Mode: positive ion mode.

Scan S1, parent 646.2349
58.9591:2
97.0288:6 [C5H5O2+]
127.0390:4
137.0502:2
137.0597:13 [C8H9O2+]
139.0382:2
150.0756:3
151.0387:15 [C8H7O3+]
163.0389:100 [C9H7O3+]
165.0545:6 [C9H9O3+]
181.0492:8 [C9H9O4+]
205.0700:2
207.0650:6 [C11H11O4+]
219.9310:2
223.0596:3
245.0805:3
263.0913:3
283.0818:8 [C13H15O7+]
295.0805:3
299.0900:5
317.1018:10 [C17H17O6+]
325.0914:46 [C15H17O8+]
326.0269:2
Identity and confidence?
Ion C28H40NO16+, likely [M+NH4]+ of C28H36O16; structure open. Eluted at 3.7 min.

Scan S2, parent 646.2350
53.9935:2
69.0343:2
85.0290:2
97.0293:4
123.0448:3
127.0399:2
137.0600:5 [C8H9O2+]
151.0393:9 [C8H7O3+]
153.0547:3
163.0390:100 [C9H7O3+]
165.0547:4 [C9H9O3+]
181.0490:12 [C9H9O4+]
207.0652:5 [C11H11O4+]
263.0900:2
283.0801:6 [C13H15O7+]
299.0909:6 [C17H15O5+]
317.1027:8 [C17H17O6+]
325.0917:51 [C15H17O8+]
Identity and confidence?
Ion C28H40NO16+, likely [M+NH4]+ of C28H36O16; structure open. Eluted at 3.7 min.

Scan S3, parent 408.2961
69.0341:1
85.0289:5 [C4H5O2+]
87.0447:1
97.0289:1
127.0391:2
145.0496:2
228.2320:10 [C14H30NO+]
246.2425:77 [C14H32NO2+]
390.2840:1
408.2953:100 [C20H42NO7+ (precursor)]
Which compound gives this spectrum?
Ion formula C20H42NO7+; adduct and structure open. Eluted at 3.7 min.

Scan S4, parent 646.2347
85.0290:3
97.0292:3
127.0387:3
137.0599:5 [C8H9O2+]
145.0501:5 [C6H9O4+]
151.0394:4
153.0542:6 [C8H9O3+]
163.0389:100 [C9H7O3+]
165.0546:6 [C9H9O3+]
181.0497:11 [C9H9O4+]
207.0647:5 [C11H11O4+]
233.0836:4
244.1383:3
263.0913:3
275.0919:4
283.0812:6 [C13H15O7+]
299.0917:5 [C17H15O5+]
307.0821:4 [C15H15O7+]
312.7755:3
317.1024:6 [C17H17O6+]
325.0544:3
325.0918:47 [C15H17O8+]
343.1052:4
382.2302:3
466.2650:3
469.8167:3
What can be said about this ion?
Ion C28H40NO16+, likely [M+NH4]+ of C28H36O16; structure open. Eluted at 3.7 min.

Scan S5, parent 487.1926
69.0344:2
71.0609:1
81.0341:5 [C5H5O+]
85.0291:2
99.0439:3
163.0388:10 [C9H7O3+]
168.0656:2
191.0813:51 [C10H11N2O2+]
289.1190:3
307.1285:60 [C15H19N2O5+]
325.1392:100 [C15H21N2O6+]
339.0047:2
Identity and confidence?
Ion formula C21H31N2O11+; adduct and structure open. Eluted at 3.8 min.

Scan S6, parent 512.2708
69.0342:3
69.0706:1
79.0549:3
81.0705:3
85.0289:21 [C4H5O2+]
93.0703:43 [C7H9+]
95.0858:11 [C7H11+]
97.0289:6 [C5H5O2+]
97.0652:3
100.8665:1
107.0858:60 [C8H11+]
109.1012:3
119.0859:2
127.0390:11 [C6H7O3+]
135.1168:100 [C10H15+]
145.0495:19 [C6H9O4+]
153.1273:23 [C10H17O+]
163.0390:15 [C9H7O3+]
163.0602:7 [C6H11O5+]
378.3070:2
Annotation?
Ion C22H42NO12+, likely [M+NH4]+ of C22H38O12; structure open. Likely class: Prenol lipids. Eluted at 3.8 min.

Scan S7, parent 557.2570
60.0835:3
79.9139:3
137.0595:5 [C8H9O2+]
163.0749:4 [C10H11O2+]
176.0793:4
203.0526:32 [C6H12NaO6+]
206.8940:3
303.9422:3
377.1937:36 [C19H30NaO6+]
557.2560:100 [C25H42NaO12+ (precursor)]
Annotation?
Ion C25H42NaO12+, likely [M+Na]+ of C25H42O12; structure open. Eluted at 3.8 min.
Chance of each structure for C25H42O12 [M+Na]+: CC1=C(C=CC(C)OC2OC(CO)C(O)C(O)C2O)C(C)(C)CC(OC2OC(CO)C(O)C(O)C2O)C1 (0.36) | other (0.64)

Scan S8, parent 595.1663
295.0602:15 [C17H11O5+]
307.0600:18 [C18H11O5+]
313.0707:6 [C17H13O6+]
325.0703:70 [C18H13O6+]
337.0706:41 [C19H13O6+]
349.0712:19
355.0812:46 [C19H15O7+]
361.0696:12
379.0804:83
391.0805:33
403.0810:33
409.0919:65
421.0918:48
427.1019:65 [C22H19O9+]
439.1032:55
439.1625:8
445.0986:10 [C18H21O13+]
457.1140:100 [C23H21O10+]
463.1023:12 [C25H19O9+]
475.1219:25
481.1126:41 [C25H21O10+]
499.1216:15 [C25H23O11+ (C2H8O4 lost)]
505.1126:10 [C27H21O10+ (H10O5 lost)]
511.1246:17 [C26H23O11+ (CH8O4 lost)]
523.1229:31 [C27H23O11+ (H8O4 lost)]
541.1341:29 [C27H25O12+ (3 H2O lost)]
559.1471:31
577.1560:8
Annotation?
[M+H]+, C27H30O15, O=c1cc(-c2ccc(O)cc2)oc2c(C3OC(CO)C(O)C(O)C3O)c(O)c(C3OC(CO)C(O)C(O)C3O)c(O)c12, Vicenin 2 [level 2] Alternative with the same formula: 5,7-dihydroxy-3-(4-hydroxyphenyl)-6,8-bis[3,4,5-trihydroxy-6-(hydroxymethyl)oxan-2-yl]chromen-4-one (O=c1c(-c2ccc(O)cc2)coc2c(C3OC(CO)C(O)C(O)C3O)c(O)c(C3OC(CO)C(O)C(O)C3O)c(O)c12). Eluted at 3.8 min.

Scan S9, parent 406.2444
83.0498:4 [C5H7O+]
83.0861:4
85.0289:4 [C4H5O2+]
85.0653:2
95.0859:2
97.0652:5 [C6H9O+]
107.0858:4
109.0652:5 [C7H9O+]
109.1015:7 [C8H13+]
115.0758:2
121.1016:6 [C9H13+]
123.1170:2
125.0961:2
133.1013:13 [C10H13+]
145.0499:3
147.1168:6 [C11H15+]
149.1326:5 [C11H17+]
151.1118:17 [C10H15O+]
153.0910:8 [C9H13O2+]
163.1483:4 [C12H19+]
167.1431:21 [C11H19O+]
173.1325:17 [C13H17+]
175.1481:4 [C13H19+]
191.1430:22 [C13H19O+]
209.1535:100 [C13H21O2+]
227.1286:3
227.1641:9 [C13H23O3+]
244.2271:3
Which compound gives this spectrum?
Ion C19H36NO8+, likely [M+NH4]+ of C19H32O8; structure open. Eluted at 3.8 min.

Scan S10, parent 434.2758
75.9686:6
92.0190:7
109.0652:8 [C7H9O+]
109.1018:7 [C8H13+]
133.1009:8 [C10H13+]
137.0606:7 [C8H9O2+]
153.0916:9 [C9H13O2+]
173.1324:16 [C13H17+]
175.1488:11 [C13H19+]
191.1432:27 [C13H19O+]
209.1535:81 [C13H21O2+]
254.2484:18 [C16H32NO+]
272.2585:100 [C16H34NO2+]
What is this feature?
Ion formula C21H40NO8+; adduct and structure open. Eluted at 3.8 min.

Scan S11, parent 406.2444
55.0550:2
83.0497:4 [C5H7O+]
83.0861:4
85.0289:4
95.0859:2
97.0652:4 [C6H9O+]
107.0859:4
109.0651:5 [C7H9O+]
109.1015:7 [C8H13+]
115.0755:3
119.0857:2
121.1014:6 [C9H13+]
123.1169:2
125.0963:2
133.1012:13 [C10H13+]
135.0806:2
145.0496:2
147.1168:6 [C11H15+]
149.1324:4
151.1118:17 [C10H15O+]
153.0911:7 [C9H13O2+]
163.1483:4 [C12H19+]
167.1431:21 [C11H19O+]
173.1325:15 [C13H17+]
175.1481:4
191.1430:17 [C13H19O+]
209.1535:100 [C13H21O2+]
227.1640:9 [C13H23O3+]
Which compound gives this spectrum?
Ion C19H36NO8+, likely [M+NH4]+ of C19H32O8; structure open. Eluted at 3.8 min.

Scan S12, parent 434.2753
79.8855:4
83.0496:7 [C5H7O+]
85.0289:7 [C4H5O2+]
97.0289:7 [C5H5O2+]
109.1013:7 [C8H13+]
133.1017:16 [C10H13+]
137.0596:6 [C8H9O2+]
145.0493:6 [C6H9O4+]
147.1163:8 [C11H15+]
151.1122:10 [C10H15O+]
167.1437:12 [C11H19O+]
173.1333:15 [C13H17+]
191.1434:27 [C13H19O+]
209.1533:77 [C13H21O2+]
254.2480:22 [C16H32NO+]
272.2582:100 [C16H34NO2+]
Best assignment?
Ion formula C21H40NO8+; adduct and structure open. Eluted at 3.8 min.

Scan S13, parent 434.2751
61.8963:3
81.0707:4
82.0780:4
83.0493:4
85.0287:7 [C4H5O2+]
93.0270:3
97.0281:4
115.0392:3
127.0393:7 [C6H7O3+]
133.1010:8 [C10H13+]
137.0596:23 [C8H9O2+]
145.0493:6 [C6H9O4+]
173.1323:7 [C13H17+]
191.1427:9 [C13H19O+]
209.1537:28 [C13H21O2+]
225.1488:4
245.1027:5 [C11H17O6+]
254.2474:28 [C16H32NO+]
272.2581:100 [C16H34NO2+]
356.2230:4
408.9124:3
Identity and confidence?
Ion formula C21H40NO8+; adduct and structure open. Eluted at 3.9 min.

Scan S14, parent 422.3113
85.0292:8 [C4H5O2+]
97.0290:2
110.0421:2
127.0393:3
137.0230:3
145.0496:3
147.1940:2
168.0787:2
207.1385:2
224.2366:10 [C15H30N+]
225.1489:2
242.2477:58 [C15H32NO+]
260.2583:92 [C15H34NO2+]
302.2688:2
386.2895:4 [C21H40NO5+ (2 H2O lost)]
404.3028:4
422.3113:100 [C21H44NO7+ (precursor)]
Best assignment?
Ion formula C21H44NO7+; adduct and structure open. Eluted at 3.9 min.

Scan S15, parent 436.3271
85.0289:4 [C4H5O2+]
97.0288:1
127.0390:2
145.0494:1
238.2527:4 [C16H32N+]
256.2633:31 [C16H34NO+]
274.0786:1
274.2738:60 [C16H36NO2+]
316.2852:2
418.3175:2
436.3267:100 [C22H46NO7+ (precursor)]
Annotation?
Ion formula C22H46NO7+; adduct and structure open. Eluted at 3.9 min.

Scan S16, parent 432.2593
67.0551:1
85.0654:3
95.0859:11 [C7H11+]
107.0859:2
113.0600:10 [C6H9O2+]
119.0857:3
121.1014:2
123.0807:9 [C8H11O+]
135.1171:7 [C10H15+]
137.0959:1
147.1169:3
149.0961:17 [C10H13O+]
151.1481:2
161.1325:10 [C12H17+]
163.1118:7 [C11H15O+]
165.0906:2
165.1274:5 [C11H17O+]
167.1065:2
177.1277:2
179.1429:3
189.1274:16 [C13H17O+]
207.1380:100 [C13H19O2+]
225.1485:10 [C13H21O3+]
Identity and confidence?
Ion C21H38NO8+, likely [M+NH4]+ of C21H34O8; structure open. Eluted at 3.9 min.

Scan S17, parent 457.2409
163.0389:2 [C9H7O3+]
201.0369:2 [C6H10NaO6+]
203.0528:3 [C6H12NaO6+]
277.1772:13 [C15H26NaO3+]
279.1929:15 [C15H28NaO3+]
457.2408:100 [C21H38NaO9+ (precursor)]
What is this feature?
Ion C21H38NaO9+, likely [M+Na]+ of C21H38O9; structure open. Eluted at 3.9 min.

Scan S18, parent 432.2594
85.0653:3
95.0860:11 [C7H11+]
105.0703:1
113.0599:11 [C6H9O2+]
119.0856:4
123.0805:9 [C8H11O+]
135.1169:8 [C10H15+]
137.0963:1
147.1167:3
149.0960:19 [C10H13O+]
151.1482:2
161.1324:9 [C12H17+]
163.1119:8 [C11H15O+]
165.0910:1
165.1275:6 [C11H17O+]
179.1429:4
189.1273:16 [C13H17O+]
207.1379:100 [C13H19O2+]
225.1482:4 [C13H21O3+]
Best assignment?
Ion C21H38NO8+, likely [M+NH4]+ of C21H34O8; structure open. Eluted at 4.0 min.

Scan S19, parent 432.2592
53.9798:2
61.0762:2
84.0907:2
85.0293:5 [C4H5O2+]
85.0655:3
95.0858:7 [C7H11+]
113.0599:8 [C6H9O2+]
116.9462:2
123.0805:6 [C8H11O+]
123.1171:7 [C9H15+]
135.1169:5 [C10H15+]
147.1179:3
149.0957:16 [C10H13O+]
158.9964:3
161.1324:6 [C12H17+]
163.1117:4
165.1278:4 [C11H17O+]
189.1275:12 [C13H17O+]
195.7954:3
207.1380:100 [C13H19O2+]
225.1480:9 [C13H21O3+]
Identity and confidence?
Ion C21H38NO8+, likely [M+NH4]+ of C21H34O8; structure open. Eluted at 4.0 min.

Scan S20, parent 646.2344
69.0343:2
97.0292:2
123.0446:3
127.0398:5 [C6H7O3+]
137.0604:5 [C8H9O2+]
151.0393:4
153.0558:2
163.0389:100 [C9H7O3+]
165.0430:2
165.0544:7 [C9H9O3+]
181.0499:10 [C9H9O4+]
189.0547:3
205.0714:2
207.0660:6 [C11H11O4+]
223.0599:3
245.0812:2
257.0807:2
263.0913:4
275.0930:3
289.0717:3
299.0908:10 [C17H15O5+]
307.0831:4
317.1015:13 [C17H17O6+]
325.0919:26 [C15H17O8+]
425.1212:2
443.1350:4
461.1399:2
471.8527:2
Annotation?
Ion C28H40NO16+, likely [M+NH4]+ of C28H36O16; structure open. Eluted at 4.0 min.

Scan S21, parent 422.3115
69.0341:1
85.0289:8 [C4H5O2+]
87.0444:2
91.0547:2
97.0288:3
115.0393:1
127.0388:3
145.0494:3
224.2368:4 [C15H30N+]
242.2476:45 [C15H32NO+]
243.1596:1
260.2582:86 [C15H34NO2+]
302.2686:2
381.1519:11
386.2911:2
404.2994:5 [C21H42NO6+ (H2O lost)]
422.3109:100 [C21H44NO7+ (precursor)]
What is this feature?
Ion formula C21H44NO7+; adduct and structure open. Eluted at 4.0 min.

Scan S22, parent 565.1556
295.0598:10 [C17H11O5+]
307.0592:12 [C18H11O5+]
325.0705:33 [C18H13O6+]
337.0703:14 [C19H13O6+]
349.0703:19
355.0807:11 [C19H15O7+]
361.0686:10
379.0807:55
391.0806:50
397.0921:6
403.0825:8 [C23H15O7+]
409.0912:100
421.0905:7 [C23H17O8+]
427.1019:89 [C22H19O9+]
433.0907:16 [C24H17O8+]
439.1024:6 [C23H19O9+]
445.0926:9 [C25H17O8+]
451.1013:5
457.1054:9
463.1032:13 [C25H19O9+]
475.1046:10
481.1131:35 [C25H21O10+ (CH8O4 lost)]
493.1123:15 [C26H21O10+ (H8O4 lost)]
499.1234:18 [C25H23O11+ (CH6O3 lost)]
511.1233:49 [C26H23O11+ (3 H2O lost)]
529.1328:24 [C26H25O12+ (2 H2O lost)]
547.1436:11
565.1563:5 [C26H29O14+ (precursor)]
Best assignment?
Isoschaftoside, C26H28O14, [M+H]+, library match (level 2). SMILES O=c1cc(-c2ccc(O)cc2)oc2c(C3OC(CO)C(O)C(O)C3O)c(O)c(C3OCC(O)C(O)C3O)c(O)c12 Could also be Schaftoside (O=c1cc(-c2ccc(O)cc2)oc2c(C3OCC(O)C(O)C3O)c(O)c(C3OC(CO)C(O)C(O)C3O)c(O)c12). Eluted at 4.0 min.

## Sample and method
Sample origin: Nematanthus
Mass spectrometer: Orbitrap Fusion
Sample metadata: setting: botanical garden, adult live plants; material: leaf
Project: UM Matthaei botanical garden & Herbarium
